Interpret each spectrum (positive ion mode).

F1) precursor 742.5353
120.966 6
164.007 43 C2H8NNaO4P+
184.073 18
429.240 9
469.350 10
579.534 77
580.538 72
581.540 64
582.542 272 C36H72NO4+
601.516 97 C37H70NaO4+
619.530 7
699.493 84 C37H73NaO8P+
707.577 6
723.562 152
740.147 7
742.537 999 precursor
What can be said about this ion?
The ion is C39H78NNaO8P+. (p = 0.91). RT 444 s.

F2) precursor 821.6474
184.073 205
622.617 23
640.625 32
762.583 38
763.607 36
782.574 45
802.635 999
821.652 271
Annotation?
[M+Na]+ of SM 41:2;O2, C46H91N2O6P. (p = 0.92). RT 465 s.

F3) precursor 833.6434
184.073 80
650.582 124
655.565 69
774.578 192 C44H82NNaO6P+
788.621 6
796.620 288
833.652 999 precursor
Which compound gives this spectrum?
[M+Na]+ of SM 42:3;O2, C47H91N2O6P. (p = 0.92). RT 444 s.

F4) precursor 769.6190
184.073 999 C5H15NO4P+
185.076 104
628.538 75
760.586 826
761.589 749
762.592 91
767.129 21
What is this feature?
Level 4: C44H86N2O6P+. RT 407 s.

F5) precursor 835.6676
184.073 5
652.601 102
776.594 199 C44H84NNaO6P+
824.652 32
832.994 5
835.667 999 precursor
What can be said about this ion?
[M+Na]+ of SM 42:2;O2, C47H93N2O6P. (p = 0.98). RT 468 s.

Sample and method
Source: Mus musculus
Study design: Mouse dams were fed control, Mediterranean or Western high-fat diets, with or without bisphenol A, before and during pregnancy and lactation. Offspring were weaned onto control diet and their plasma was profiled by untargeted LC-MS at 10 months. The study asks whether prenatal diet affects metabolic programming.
Sample: material: plasma; treatment: maternal Mediterranean diet plus BPA; time: 10 months
Data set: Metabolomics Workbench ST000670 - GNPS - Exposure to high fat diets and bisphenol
